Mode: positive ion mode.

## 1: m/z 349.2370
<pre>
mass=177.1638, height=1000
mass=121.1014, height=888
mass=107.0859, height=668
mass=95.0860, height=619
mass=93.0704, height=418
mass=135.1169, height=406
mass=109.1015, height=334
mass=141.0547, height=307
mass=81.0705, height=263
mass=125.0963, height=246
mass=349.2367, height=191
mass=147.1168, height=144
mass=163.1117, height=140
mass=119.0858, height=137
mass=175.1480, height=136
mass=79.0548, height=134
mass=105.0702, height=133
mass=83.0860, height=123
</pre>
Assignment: Composition C21H33O4+; not identified further. Estimated probability 1.00. RT = 9.4 min.
Peak assignments: 79.0548 C6H7+ | 81.0705 C6H9+ | 83.0860 C6H11+ | 93.0704 C7H9+ | 95.0860 C7H11+ | 105.0702 C8H9+ | 107.0859 C8H11+ | 109.1015 C8H13+ | 119.0858 C9H11+ | 121.1014 C9H13+ | 125.0963 C8H13O+ | 135.1169 C10H15+ | 141.0547 C7H9O3+ | 147.1168 C11H15+ | 163.1117 C11H15O+ | 175.1480 C13H19+ | 177.1638 C13H21+ | 349.2367 C21H33O4+ (precursor)

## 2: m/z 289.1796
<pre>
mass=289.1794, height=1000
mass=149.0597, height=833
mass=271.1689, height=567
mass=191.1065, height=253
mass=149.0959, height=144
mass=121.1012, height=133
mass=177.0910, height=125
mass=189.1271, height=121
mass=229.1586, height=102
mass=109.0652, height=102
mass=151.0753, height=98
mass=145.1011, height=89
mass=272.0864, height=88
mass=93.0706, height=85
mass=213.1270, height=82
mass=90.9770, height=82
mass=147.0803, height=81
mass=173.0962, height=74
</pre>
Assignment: Composition C18H25O3+; not identified further. Estimated probability 1.00. RT = 9.0 min.
Peak assignments: 93.0706 C7H9+ | 109.0652 C7H9O+ | 121.1012 C9H13+ | 145.1011 C11H13+ | 147.0803 C10H11O+ | 149.0597 C9H9O2+ | 149.0959 C10H13O+ | 151.0753 C9H11O2+ | 173.0962 C12H13O+ | 177.0910 C11H13O2+ | 189.1271 C13H17O+ | 191.1065 C12H15O2+ (loss of C6H10O) | 213.1270 C15H17O+ (loss of C3H8O2) | 229.1586 C16H21O+ (loss of C2H4O2) | 271.1689 C18H23O2+ (loss of H2O) | 289.1794 C18H25O3+ (precursor)

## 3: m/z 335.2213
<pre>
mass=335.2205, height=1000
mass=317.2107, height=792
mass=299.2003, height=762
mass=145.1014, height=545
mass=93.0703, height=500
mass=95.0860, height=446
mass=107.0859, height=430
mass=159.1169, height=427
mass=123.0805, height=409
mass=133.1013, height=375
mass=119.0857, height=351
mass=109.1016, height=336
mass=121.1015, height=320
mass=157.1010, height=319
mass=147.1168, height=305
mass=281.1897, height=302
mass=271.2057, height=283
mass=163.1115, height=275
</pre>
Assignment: Likely formula C20H30O4 ([M+H]+, ion C20H31O4+). Estimated probability 0.87. RT = 9.1 min.
Peak assignments: 93.0703 C7H9+ | 95.0860 C7H11+ | 107.0859 C8H11+ | 109.1016 C8H13+ | 119.0857 C9H11+ | 121.1015 C9H13+ | 123.0805 C8H11O+ | 133.1013 C10H13+ | 145.1014 C11H13+ | 147.1168 C11H15+ | 157.1010 C12H13+ | 159.1169 C12H15+ | 163.1115 C11H15O+ | 271.2057 C19H27O+ (loss of CH2O2 + H2O) | 281.1897 C20H25O+ (loss of 3 H2O) | 299.2003 C20H27O2+ (loss of 2 H2O) | 317.2107 C20H29O3+ (loss of H2O) | 335.2205 C20H31O4+ (precursor)

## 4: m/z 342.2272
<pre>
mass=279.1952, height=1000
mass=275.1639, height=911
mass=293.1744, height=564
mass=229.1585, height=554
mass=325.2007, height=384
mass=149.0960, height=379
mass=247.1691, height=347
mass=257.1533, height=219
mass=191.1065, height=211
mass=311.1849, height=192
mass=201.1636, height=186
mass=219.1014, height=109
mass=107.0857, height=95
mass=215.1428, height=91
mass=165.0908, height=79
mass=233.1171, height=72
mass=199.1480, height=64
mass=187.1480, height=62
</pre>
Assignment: Likely formula C18H28O5 ([M+NH4]+, ion C18H32NO5+). Estimated probability 0.99. RT = 10.0 min.
Peak assignments: 107.0857 C8H11+ | 149.0960 C10H13O+ | 165.0908 C10H13O2+ | 187.1480 C14H19+ | 199.1480 C15H19+ | 201.1636 C15H21+ | 215.1428 C15H19O+ | 229.1585 C16H21O+ | 247.1691 C16H23O2+ (loss of C2H9NO3) | 257.1533 C17H21O2+ (loss of CH11NO3) | 275.1639 C17H23O3+ (loss of CH9NO2) | 279.1952 C17H27O3+ (loss of CH5NO2) | 293.1744 C17H25O4+ (loss of CH7NO) | 311.1849 C17H27O5+ (loss of CH5N) | 325.2007 C18H29O5+ (loss of NH3)

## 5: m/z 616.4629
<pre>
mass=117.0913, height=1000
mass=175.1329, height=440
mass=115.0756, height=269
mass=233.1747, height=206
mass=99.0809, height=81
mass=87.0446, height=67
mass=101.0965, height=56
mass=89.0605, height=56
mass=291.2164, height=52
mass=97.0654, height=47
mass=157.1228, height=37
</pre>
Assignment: PPG (10), CC(O)COC(C)COC(C)COC(C)COC(C)COC(C)COC(C)COC(C)COC(C)COC(C)CO or a close isomer (C30H62O11, [M+NH4]+). Class: Organooxygen compounds. Estimated probability 0.95. RT = 9.2 min.
Ranked candidates for C30H62O11 [M+NH4]+: 48% PPG (10), CC(O)COC(C)COC(C)COC(C)COC(C)COC(C)COC(C)COC(C)COC(C)COC(C)CO | 10% CC(O)COC(C)COC(C)COC(C)COC(C)COCC(C)OCC(C)OCC(C)OCC(C)OCC(C)O | 42% none of these
Peak assignments: 87.0446 C4H7O2+ | 89.0605 C4H9O2+ | 97.0654 C6H9O+ | 99.0809 C6H11O+ | 101.0965 C6H13O+ | 115.0756 C6H11O2+ | 117.0913 C6H13O2+ | 175.1329 C9H19O3+ | 233.1747 C12H25O4+ | 291.2164 C15H31O5+

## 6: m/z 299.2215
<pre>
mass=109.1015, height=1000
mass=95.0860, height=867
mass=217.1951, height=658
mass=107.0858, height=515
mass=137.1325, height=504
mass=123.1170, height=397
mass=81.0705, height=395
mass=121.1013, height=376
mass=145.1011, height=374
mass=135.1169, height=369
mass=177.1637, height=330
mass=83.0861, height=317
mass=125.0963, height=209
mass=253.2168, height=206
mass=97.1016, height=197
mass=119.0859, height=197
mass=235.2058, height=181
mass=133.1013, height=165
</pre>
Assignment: Likely formula C17H30O4 ([M+H]+, ion C17H31O4+). Estimated probability 0.85. RT = 9.3 min.
Peak assignments: 81.0705 C6H9+ | 83.0861 C6H11+ | 95.0860 C7H11+ | 97.1016 C7H13+ | 107.0858 C8H11+ | 109.1015 C8H13+ | 119.0859 C9H11+ | 121.1013 C9H13+ | 123.1170 C9H15+ | 125.0963 C8H13O+ | 133.1013 C10H13+ | 135.1169 C10H15+ | 137.1325 C10H17+ | 145.1011 C11H13+ | 177.1637 C13H21+ | 217.1951 C16H25+ (loss of CH6O4) | 235.2058 C16H27O+ (loss of CH2O2 + H2O) | 253.2168 C16H29O2+ (loss of CH2O2)

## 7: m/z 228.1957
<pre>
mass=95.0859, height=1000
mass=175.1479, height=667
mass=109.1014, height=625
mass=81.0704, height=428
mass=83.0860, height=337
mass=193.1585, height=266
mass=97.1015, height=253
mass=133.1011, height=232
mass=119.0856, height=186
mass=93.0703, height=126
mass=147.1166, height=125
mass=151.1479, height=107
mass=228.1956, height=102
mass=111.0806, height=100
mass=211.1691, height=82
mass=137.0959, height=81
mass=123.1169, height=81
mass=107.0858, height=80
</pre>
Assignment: Composition C13H26NO2+; not identified further. Class: Fatty Acyls. Estimated probability 1.00. RT = 9.4 min.
Peak assignments: 81.0704 C6H9+ | 83.0860 C6H11+ | 93.0703 C7H9+ | 95.0859 C7H11+ | 97.1015 C7H13+ | 107.0858 C8H11+ | 109.1014 C8H13+ | 111.0806 C7H11O+ | 119.0856 C9H11+ | 123.1169 C9H15+ | 133.1011 C10H13+ (loss of C3H13NO2) | 147.1166 C11H15+ (loss of C2H11NO2) | 151.1479 C11H19+ (loss of C2H7NO2) | 175.1479 C13H19+ (loss of 2 H2O + NH3) | 193.1585 C13H21O+ (loss of H2O + NH3) | 211.1691 C13H23O2+ (loss of NH3) | 228.1956 C13H26NO2+ (precursor)

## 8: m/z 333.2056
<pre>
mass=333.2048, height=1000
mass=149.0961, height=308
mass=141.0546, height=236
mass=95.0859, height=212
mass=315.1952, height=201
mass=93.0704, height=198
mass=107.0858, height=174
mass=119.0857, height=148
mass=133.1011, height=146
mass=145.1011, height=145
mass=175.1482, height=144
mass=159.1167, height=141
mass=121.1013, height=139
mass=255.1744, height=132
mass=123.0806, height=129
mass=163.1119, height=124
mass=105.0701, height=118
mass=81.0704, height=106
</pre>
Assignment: Composition C20H29O4+; not identified further. Estimated probability 1.00. RT = 9.4 min.
Peak assignments: 81.0704 C6H9+ | 93.0704 C7H9+ | 95.0859 C7H11+ | 105.0701 C8H9+ | 107.0858 C8H11+ | 119.0857 C9H11+ | 121.1013 C9H13+ | 123.0806 C8H11O+ | 133.1011 C10H13+ | 141.0546 C7H9O3+ | 145.1011 C11H13+ | 149.0961 C10H13O+ | 159.1167 C12H15+ | 163.1119 C11H15O+ | 175.1482 C13H19+ | 255.1744 C18H23O+ (loss of C2H6O3) | 315.1952 C20H27O3+ (loss of H2O) | 333.2048 C20H29O4+ (precursor)

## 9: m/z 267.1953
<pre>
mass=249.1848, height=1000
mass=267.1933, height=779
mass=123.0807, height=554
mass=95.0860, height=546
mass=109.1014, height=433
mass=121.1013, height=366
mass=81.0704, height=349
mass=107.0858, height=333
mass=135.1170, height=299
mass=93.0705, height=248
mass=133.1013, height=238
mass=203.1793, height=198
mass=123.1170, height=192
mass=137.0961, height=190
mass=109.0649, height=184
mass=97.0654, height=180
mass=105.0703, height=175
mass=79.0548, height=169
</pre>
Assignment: Unassigned. RT = 9.2 min

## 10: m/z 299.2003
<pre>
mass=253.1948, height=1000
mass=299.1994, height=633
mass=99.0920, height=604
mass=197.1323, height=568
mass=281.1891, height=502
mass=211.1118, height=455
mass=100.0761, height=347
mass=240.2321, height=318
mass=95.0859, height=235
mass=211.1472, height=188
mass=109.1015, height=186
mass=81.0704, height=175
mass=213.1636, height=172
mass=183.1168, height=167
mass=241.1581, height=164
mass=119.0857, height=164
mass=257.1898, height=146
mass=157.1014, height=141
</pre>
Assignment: Composition C20H27O2+; not identified further. Estimated probability 1.00. RT = 9.9 min.
Peak assignments: 81.0704 C6H9+ | 95.0859 C7H11+ | 109.1015 C8H13+ | 119.0857 C9H11+ | 157.1014 C12H13+ | 183.1168 C14H15+ | 197.1323 C15H17+ | 211.1118 C15H15O+ (loss of C5H12O) | 213.1636 C16H21+ (loss of C4H6O2) | 241.1581 C17H21O+ (loss of C3H6O) | 253.1948 C19H25+ (loss of CH2O2) | 257.1898 C18H25O+ (loss of C2H2O) | 299.1994 C20H27O2+ (precursor)

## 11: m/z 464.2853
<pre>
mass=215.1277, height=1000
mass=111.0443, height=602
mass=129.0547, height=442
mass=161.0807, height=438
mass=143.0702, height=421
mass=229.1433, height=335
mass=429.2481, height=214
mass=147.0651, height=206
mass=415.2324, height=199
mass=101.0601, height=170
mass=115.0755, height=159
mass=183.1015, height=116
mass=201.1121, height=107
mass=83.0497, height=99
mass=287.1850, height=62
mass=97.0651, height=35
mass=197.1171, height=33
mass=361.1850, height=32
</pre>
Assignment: Likely formula C22H38O9 ([M+NH4]+, ion C22H42NO9+). Estimated probability 0.99. RT = 9.5 min.
Peak assignments: 83.0497 C5H7O+ | 101.0601 C5H9O2+ | 111.0443 C6H7O2+ | 115.0755 C6H11O2+ | 129.0547 C6H9O3+ | 143.0702 C7H11O3+ | 147.0651 C6H11O4+ | 161.0807 C7H13O4+ | 183.1015 C10H15O3+ | 201.1121 C10H17O4+ | 215.1277 C11H19O4+ | 229.1433 C12H21O4+ | 287.1850 C15H27O5+ | 415.2324 C21H35O8+ (loss of CH7NO) | 429.2481 C22H37O8+ (loss of H2O + NH3)

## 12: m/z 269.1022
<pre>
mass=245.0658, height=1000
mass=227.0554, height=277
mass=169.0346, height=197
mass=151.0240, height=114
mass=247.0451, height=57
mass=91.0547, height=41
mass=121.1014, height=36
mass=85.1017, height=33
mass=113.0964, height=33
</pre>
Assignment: No confident match or formula. RT = 9.0 min

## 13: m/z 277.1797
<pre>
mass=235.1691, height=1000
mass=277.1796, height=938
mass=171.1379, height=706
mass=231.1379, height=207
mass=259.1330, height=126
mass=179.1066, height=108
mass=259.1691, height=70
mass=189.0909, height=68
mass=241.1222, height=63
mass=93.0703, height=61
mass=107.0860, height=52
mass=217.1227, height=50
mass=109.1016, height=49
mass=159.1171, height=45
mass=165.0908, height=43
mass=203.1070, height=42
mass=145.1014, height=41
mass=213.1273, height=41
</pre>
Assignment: Composition C17H25O3+; not identified further. Estimated probability 1.00. RT = 9.0 min.
Peak assignments: 93.0703 C7H9+ | 107.0860 C8H11+ | 109.1016 C8H13+ | 145.1014 C11H13+ | 159.1171 C12H15+ | 165.0908 C10H13O2+ | 171.1379 C10H19O2+ | 179.1066 C11H15O2+ (loss of C6H10O) | 189.0909 C12H13O2+ (loss of C5H12O) | 203.1070 C13H15O2+ (loss of C4H10O) | 213.1273 C15H17O+ (loss of C2H8O2) | 217.1227 C14H17O2+ (loss of C3H8O) | 231.1379 C15H19O2+ (loss of C2H6O) | 235.1691 C15H23O2+ (loss of C2H2O) | 259.1691 C17H23O2+ (loss of H2O) | 277.1796 C17H25O3+ (precursor)

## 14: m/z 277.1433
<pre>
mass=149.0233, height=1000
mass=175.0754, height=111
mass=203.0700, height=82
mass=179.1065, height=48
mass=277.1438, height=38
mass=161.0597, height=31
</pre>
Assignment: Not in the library, but it fragments like Dibutyl phthalate (CCCCOC(=O)c1ccccc1C(=O)OCCCC) offset by -2.0157 = -H2. Likely C16H20O4, observed as [M+H]+. The link is tentative. RT = 9.3 min.
Peak assignments: 149.0233 C8H5O3+ | 203.0700 C12H11O3+ (loss of C4H10O) | 277.1438 C16H21O4+ (precursor)

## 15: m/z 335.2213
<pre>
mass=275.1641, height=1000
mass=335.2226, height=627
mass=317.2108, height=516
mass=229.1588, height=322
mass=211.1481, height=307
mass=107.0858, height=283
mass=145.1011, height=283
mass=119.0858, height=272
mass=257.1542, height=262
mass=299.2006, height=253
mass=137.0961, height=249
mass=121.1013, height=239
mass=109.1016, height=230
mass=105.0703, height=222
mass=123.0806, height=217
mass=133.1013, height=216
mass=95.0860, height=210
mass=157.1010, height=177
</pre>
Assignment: Likely formula C20H30O4 ([M+H]+, ion C20H31O4+). Estimated probability 0.84. RT = 9.2 min.
Ranked candidates for C20H30O4 [M+H]+: 19% 9,13-Epidioxy-8(14)-abieten-18-oic acid, CC(C)C12C=C3CCC4C(C)(C(=O)O)CCCC4(C)C3(CC1)OO2 | 6% CC(C)C1=CC23CCC4C(C)(C(=O)O)CCCC4(C)C2CC1OO3 | 4% Cyathin S, CC(C)C1=C2C3CC4OC(O)(CC4CO)C3(C)CCC2(C)CC1=O | 4% C=CC1(C)CC(O)C2(CCC3C(C)(C(=O)O)CCCC3(C)C2=O)C1 | 67% none of these
Peak assignments: 95.0860 C7H11+ | 105.0703 C8H9+ | 107.0858 C8H11+ | 109.1016 C8H13+ | 119.0858 C9H11+ | 121.1013 C9H13+ | 123.0806 C8H11O+ | 133.1013 C10H13+ | 137.0961 C9H13O+ | 145.1011 C11H13+ | 157.1010 C12H13+ | 229.1588 C16H21O+ | 257.1542 C17H21O2+ (loss of C3H10O2) | 275.1641 C17H23O3+ (loss of C3H8O) | 299.2006 C20H27O2+ (loss of 2 H2O) | 317.2108 C20H29O3+ (loss of H2O) | 335.2226 C20H31O4+ (precursor)

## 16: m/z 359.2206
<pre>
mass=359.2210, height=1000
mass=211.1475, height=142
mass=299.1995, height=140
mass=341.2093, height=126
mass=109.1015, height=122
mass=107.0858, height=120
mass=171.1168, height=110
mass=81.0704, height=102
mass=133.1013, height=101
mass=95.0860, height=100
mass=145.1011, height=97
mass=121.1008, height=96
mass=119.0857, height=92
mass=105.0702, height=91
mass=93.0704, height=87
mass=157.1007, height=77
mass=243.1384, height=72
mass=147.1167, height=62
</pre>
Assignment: Composition C22H31O4+; not identified further. Estimated probability 1.00. RT = 9.5 min.
Ranked candidates for C22H30O4 [M+H]+: 16% Canrenoic acid, CC12CCC(=O)C=C1C=CC1C2CCC2(C)C1CCC2(O)CCC(=O)O | 84% none of these
Peak assignments: 81.0704 C6H9+ | 93.0704 C7H9+ | 95.0860 C7H11+ | 105.0702 C8H9+ | 107.0858 C8H11+ | 109.1015 C8H13+ | 119.0857 C9H11+ | 121.1008 C9H13+ | 133.1013 C10H13+ | 145.1011 C11H13+ | 147.1167 C11H15+ | 157.1007 C12H13+ | 171.1168 C13H15+ | 211.1475 C16H19+ | 243.1384 C16H19O2+ | 359.2210 C22H31O4+ (precursor)

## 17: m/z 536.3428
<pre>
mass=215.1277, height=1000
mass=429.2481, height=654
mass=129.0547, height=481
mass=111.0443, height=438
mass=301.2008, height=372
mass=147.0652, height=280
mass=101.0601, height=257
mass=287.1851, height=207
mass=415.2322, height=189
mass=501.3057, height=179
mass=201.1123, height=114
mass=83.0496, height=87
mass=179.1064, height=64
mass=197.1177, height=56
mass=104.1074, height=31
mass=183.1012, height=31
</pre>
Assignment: Likely formula C26H46O10 ([M+NH4]+, ion C26H50NO10+). Estimated probability 0.96. RT = 9.4 min.
Peak assignments: 83.0496 C5H7O+ | 101.0601 C5H9O2+ | 111.0443 C6H7O2+ | 129.0547 C6H9O3+ | 147.0652 C6H11O4+ | 179.1064 C11H15O2+ | 197.1177 C11H17O3+ | 201.1123 C10H17O4+ | 215.1277 C11H19O4+ | 287.1851 C15H27O5+ | 301.2008 C16H29O5+ | 501.3057 C26H45O9+ (loss of H2O + NH3)

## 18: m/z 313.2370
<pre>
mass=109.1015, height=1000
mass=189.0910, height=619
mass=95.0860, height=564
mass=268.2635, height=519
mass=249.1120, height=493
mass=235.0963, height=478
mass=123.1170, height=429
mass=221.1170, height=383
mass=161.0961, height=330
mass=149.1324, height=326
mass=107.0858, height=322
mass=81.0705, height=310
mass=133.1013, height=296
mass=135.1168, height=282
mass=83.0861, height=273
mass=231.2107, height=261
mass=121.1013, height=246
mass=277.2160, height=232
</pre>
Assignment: Composition C18H33O4+; not identified further. Estimated probability 1.00. RT = 9.7 min.
Peak assignments: 81.0705 C6H9+ | 83.0861 C6H11+ | 95.0860 C7H11+ | 107.0858 C8H11+ | 109.1015 C8H13+ | 121.1013 C9H13+ | 123.1170 C9H15+ | 133.1013 C10H13+ | 135.1168 C10H15+ | 149.1324 C11H17+ | 161.0961 C11H13O+ | 231.2107 C17H27+ (loss of CH6O4) | 277.2160 C18H29O2+ (loss of 2 H2O)

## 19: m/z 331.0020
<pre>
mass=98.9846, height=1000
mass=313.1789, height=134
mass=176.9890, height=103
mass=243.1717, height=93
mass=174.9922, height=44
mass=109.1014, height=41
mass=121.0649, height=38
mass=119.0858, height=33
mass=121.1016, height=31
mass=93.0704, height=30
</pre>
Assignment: Not annotated. RT = 9.3 min

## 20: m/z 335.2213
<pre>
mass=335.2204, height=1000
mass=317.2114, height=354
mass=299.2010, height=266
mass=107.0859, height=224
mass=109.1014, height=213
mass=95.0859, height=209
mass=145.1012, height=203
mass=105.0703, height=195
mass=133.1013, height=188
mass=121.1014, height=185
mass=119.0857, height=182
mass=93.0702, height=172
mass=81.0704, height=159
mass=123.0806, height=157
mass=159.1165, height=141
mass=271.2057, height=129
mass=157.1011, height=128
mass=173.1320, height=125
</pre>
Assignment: Composition C20H31O4+; not identified further. Estimated probability 1.00. RT = 9.0 min.
Peak assignments: 81.0704 C6H9+ | 93.0702 C7H9+ | 95.0859 C7H11+ | 105.0703 C8H9+ | 107.0859 C8H11+ | 109.1014 C8H13+ | 119.0857 C9H11+ | 121.1014 C9H13+ | 123.0806 C8H11O+ | 133.1013 C10H13+ | 145.1012 C11H13+ | 157.1011 C12H13+ | 159.1165 C12H15+ | 173.1320 C13H17+ | 271.2057 C19H27O+ (loss of CH2O2 + H2O) | 299.2010 C20H27O2+ (loss of 2 H2O) | 317.2114 C20H29O3+ (loss of H2O) | 335.2204 C20H31O4+ (precursor)

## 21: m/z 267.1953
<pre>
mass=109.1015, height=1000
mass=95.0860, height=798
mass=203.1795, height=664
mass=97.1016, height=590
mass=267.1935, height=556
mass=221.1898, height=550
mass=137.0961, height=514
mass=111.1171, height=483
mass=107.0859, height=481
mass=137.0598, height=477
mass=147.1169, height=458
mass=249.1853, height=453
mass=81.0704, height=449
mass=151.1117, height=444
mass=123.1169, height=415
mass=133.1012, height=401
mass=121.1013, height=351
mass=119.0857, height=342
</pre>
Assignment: No annotation. RT = 9.3 min

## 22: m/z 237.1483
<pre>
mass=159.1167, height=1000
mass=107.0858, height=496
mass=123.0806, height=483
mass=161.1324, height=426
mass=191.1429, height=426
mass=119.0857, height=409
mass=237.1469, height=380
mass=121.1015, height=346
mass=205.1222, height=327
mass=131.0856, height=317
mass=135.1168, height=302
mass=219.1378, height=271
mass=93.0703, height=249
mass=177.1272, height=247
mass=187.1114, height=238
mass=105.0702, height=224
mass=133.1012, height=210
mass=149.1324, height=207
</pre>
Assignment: Likely formula C14H20O3 ([M+H]+, ion C14H21O3+). Estimated probability 0.84. RT = 9.7 min.
Peak assignments: 93.0703 C7H9+ | 105.0702 C8H9+ | 107.0858 C8H11+ | 119.0857 C9H11+ | 121.1015 C9H13+ | 123.0806 C8H11O+ | 131.0856 C10H11+ | 133.1012 C10H13+ | 135.1168 C10H15+ | 149.1324 C11H17+ (loss of C3H4O3) | 159.1167 C12H15+ (loss of C2H6O3) | 161.1324 C12H17+ (loss of C2H4O3) | 177.1272 C12H17O+ (loss of C2H4O2) | 187.1114 C13H15O+ (loss of CH6O2) | 191.1429 C13H19O+ (loss of CH2O2) | 205.1222 C13H17O2+ (loss of CH4O) | 219.1378 C14H19O2+ (loss of H2O) | 237.1469 C14H21O3+ (precursor)

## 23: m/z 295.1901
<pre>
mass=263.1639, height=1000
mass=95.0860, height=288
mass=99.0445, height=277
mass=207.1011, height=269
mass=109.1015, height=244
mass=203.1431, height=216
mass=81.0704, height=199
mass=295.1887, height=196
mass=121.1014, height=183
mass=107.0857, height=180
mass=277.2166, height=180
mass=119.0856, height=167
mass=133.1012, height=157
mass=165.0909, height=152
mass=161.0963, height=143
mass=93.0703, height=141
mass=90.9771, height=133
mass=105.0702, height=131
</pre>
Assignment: Likely formula C17H26O4 ([M+H]+, ion C17H27O4+). Estimated probability 0.89. RT = 9.8 min.
Peak assignments: 81.0704 C6H9+ | 93.0703 C7H9+ | 95.0860 C7H11+ | 99.0445 C5H7O2+ | 105.0702 C8H9+ | 107.0857 C8H11+ | 109.1015 C8H13+ | 119.0856 C9H11+ | 121.1014 C9H13+ | 133.1012 C10H13+ | 161.0963 C11H13O+ | 165.0909 C10H13O2+ | 203.1431 C14H19O+ (loss of C3H8O3) | 207.1011 C12H15O3+ (loss of C5H12O) | 263.1639 C16H23O3+ (loss of CH4O) | 295.1887 C17H27O4+ (precursor)

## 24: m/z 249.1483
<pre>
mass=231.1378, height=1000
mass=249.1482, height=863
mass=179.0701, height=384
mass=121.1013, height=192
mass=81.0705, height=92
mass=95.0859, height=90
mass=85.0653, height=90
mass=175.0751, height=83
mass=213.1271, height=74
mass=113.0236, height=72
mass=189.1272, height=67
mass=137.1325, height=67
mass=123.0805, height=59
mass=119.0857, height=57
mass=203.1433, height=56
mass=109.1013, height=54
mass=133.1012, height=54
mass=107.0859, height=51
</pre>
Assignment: Likely formula C15H20O3 ([M+H]+, ion C15H21O3+). Estimated probability 0.77. RT = 9.7 min.
Peak assignments: 81.0705 C6H9+ | 85.0653 C5H9O+ | 95.0859 C7H11+ | 107.0859 C8H11+ | 109.1013 C8H13+ | 113.0236 C5H5O3+ | 119.0857 C9H11+ | 121.1013 C9H13+ | 123.0805 C8H11O+ | 133.1012 C10H13+ | 137.1325 C10H17+ | 175.0751 C11H11O2+ (loss of C4H10O) | 179.0701 C10H11O3+ (loss of C5H10) | 189.1272 C13H17O+ (loss of C2H4O2) | 203.1433 C14H19O+ (loss of CH2O2) | 213.1271 C15H17O+ (loss of 2 H2O) | 231.1378 C15H19O2+ (loss of H2O) | 249.1482 C15H21O3+ (precursor)

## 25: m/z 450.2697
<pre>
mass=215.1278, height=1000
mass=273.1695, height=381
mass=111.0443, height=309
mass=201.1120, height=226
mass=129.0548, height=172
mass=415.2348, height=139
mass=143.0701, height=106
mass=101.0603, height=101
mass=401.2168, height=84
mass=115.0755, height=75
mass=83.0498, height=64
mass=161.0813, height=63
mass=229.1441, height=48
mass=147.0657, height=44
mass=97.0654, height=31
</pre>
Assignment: Likely formula C21H36O9 ([M+NH4]+, ion C21H40NO9+). Estimated probability 0.98. RT = 9.2 min.
Peak assignments: 83.0498 C5H7O+ | 101.0603 C5H9O2+ | 111.0443 C6H7O2+ | 115.0755 C6H11O2+ | 129.0548 C6H9O3+ | 143.0701 C7H11O3+ | 147.0657 C6H11O4+ | 161.0813 C7H13O4+ | 201.1120 C10H17O4+ | 215.1278 C11H19O4+ | 229.1441 C12H21O4+ | 273.1695 C14H25O5+ | 401.2168 C20H33O8+ (loss of CH7NO)

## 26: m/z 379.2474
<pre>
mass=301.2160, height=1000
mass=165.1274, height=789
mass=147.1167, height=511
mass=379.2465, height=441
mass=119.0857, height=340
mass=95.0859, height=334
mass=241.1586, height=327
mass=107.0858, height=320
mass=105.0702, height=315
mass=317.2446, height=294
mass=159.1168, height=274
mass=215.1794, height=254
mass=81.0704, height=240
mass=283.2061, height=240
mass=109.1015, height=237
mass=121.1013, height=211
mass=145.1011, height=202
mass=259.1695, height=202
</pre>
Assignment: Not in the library, but it fragments like Guanacastepene E (CC(=O)OC1C(=O)C2C3OCC4=C3C(C)(CCC4O)CCC2(C)C1C(C)C) offset by +2.0157 = +H2. Formula C22H34O5, [M+H]+. Treat the relationship as a lead only. RT = 9.7 min.
Peak assignments: 81.0704 C6H9+ | 95.0859 C7H11+ | 105.0702 C8H9+ | 107.0858 C8H11+ | 109.1015 C8H13+ | 119.0857 C9H11+ | 121.1013 C9H13+ | 145.1011 C11H13+ | 147.1167 C11H15+ | 159.1168 C12H15+ | 165.1274 C11H17O+ | 259.1695 C17H23O2+ | 283.2061 C20H27O+ (loss of C2H8O4) | 301.2160 C20H29O2+ (loss of C2H6O3) | 379.2465 C22H35O5+ (precursor)

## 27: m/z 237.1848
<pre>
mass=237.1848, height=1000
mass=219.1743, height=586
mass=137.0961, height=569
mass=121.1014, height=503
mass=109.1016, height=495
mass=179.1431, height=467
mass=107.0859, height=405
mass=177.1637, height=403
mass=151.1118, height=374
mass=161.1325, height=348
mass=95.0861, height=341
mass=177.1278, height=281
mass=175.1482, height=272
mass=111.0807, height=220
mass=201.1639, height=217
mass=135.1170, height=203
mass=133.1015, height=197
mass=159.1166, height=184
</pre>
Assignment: Composition C15H25O2+; not identified further. Class: Prenol lipids. Estimated probability 1.00. RT = 9.3 min.
Peak assignments: 95.0861 C7H11+ | 107.0859 C8H11+ | 109.1016 C8H13+ | 111.0807 C7H11O+ | 121.1014 C9H13+ | 133.1015 C10H13+ | 135.1170 C10H15+ | 137.0961 C9H13O+ | 151.1118 C10H15O+ (loss of C5H10O) | 159.1166 C12H15+ (loss of C3H10O2) | 161.1325 C12H17+ (loss of C3H8O2) | 175.1482 C13H19+ (loss of C2H6O2) | 177.1278 C12H17O+ (loss of C3H8O) | 177.1637 C13H21+ (loss of C2H4O2) | 179.1431 C12H19O+ (loss of C3H6O) | 201.1639 C15H21+ (loss of 2 H2O) | 219.1743 C15H23O+ (loss of H2O) | 237.1848 C15H25O2+ (precursor)

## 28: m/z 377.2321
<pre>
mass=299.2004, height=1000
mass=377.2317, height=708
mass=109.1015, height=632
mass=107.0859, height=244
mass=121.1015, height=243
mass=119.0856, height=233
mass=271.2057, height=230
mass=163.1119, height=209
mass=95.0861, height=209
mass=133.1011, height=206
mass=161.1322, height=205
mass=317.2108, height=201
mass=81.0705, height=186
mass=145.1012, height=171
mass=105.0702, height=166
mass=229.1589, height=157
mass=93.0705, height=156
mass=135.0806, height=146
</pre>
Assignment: Likely formula C22H32O5 ([M+H]+, ion C22H33O5+). Estimated probability 0.81. RT = 9.3 min.
Peak assignments: 81.0705 C6H9+ | 93.0705 C7H9+ | 95.0861 C7H11+ | 105.0702 C8H9+ | 107.0859 C8H11+ | 109.1015 C8H13+ | 119.0856 C9H11+ | 121.1015 C9H13+ | 133.1011 C10H13+ | 135.0806 C9H11O+ | 145.1012 C11H13+ | 161.1322 C12H17+ | 163.1119 C11H15O+ | 229.1589 C16H21O+ | 271.2057 C19H27O+ | 299.2004 C20H27O2+ (loss of C2H6O3) | 317.2108 C20H29O3+ (loss of C2H4O2) | 377.2317 C22H33O5+ (precursor)

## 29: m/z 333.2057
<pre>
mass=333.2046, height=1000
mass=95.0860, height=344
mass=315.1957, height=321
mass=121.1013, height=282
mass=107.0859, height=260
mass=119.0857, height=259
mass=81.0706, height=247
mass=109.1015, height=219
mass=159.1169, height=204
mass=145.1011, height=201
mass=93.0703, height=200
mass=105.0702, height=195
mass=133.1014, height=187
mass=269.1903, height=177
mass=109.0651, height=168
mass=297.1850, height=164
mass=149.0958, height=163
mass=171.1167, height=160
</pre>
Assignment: Composition C20H29O4+; not identified further. Estimated probability 1.00. RT = 9.1 min.
Peak assignments: 81.0706 C6H9+ | 93.0703 C7H9+ | 95.0860 C7H11+ | 105.0702 C8H9+ | 107.0859 C8H11+ | 109.0651 C7H9O+ | 109.1015 C8H13+ | 119.0857 C9H11+ | 121.1013 C9H13+ | 133.1014 C10H13+ | 145.1011 C11H13+ | 149.0958 C10H13O+ | 159.1169 C12H15+ | 171.1167 C13H15+ | 269.1903 C19H25O+ (loss of CH2O2 + H2O) | 297.1850 C20H25O2+ (loss of 2 H2O) | 315.1957 C20H27O3+ (loss of H2O) | 333.2046 C20H29O4+ (precursor)

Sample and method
Source given for the study: environmental samples
Acquired on: Q Exactive
Extract: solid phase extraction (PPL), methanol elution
Method: C18 reverse phase, Q Exactive
Setting: nearshore
Material: seawater dissolved organic matter
Depth (m): 10
Title: DOM samples from Aruba 2019
Keywords: dissolved organic matter
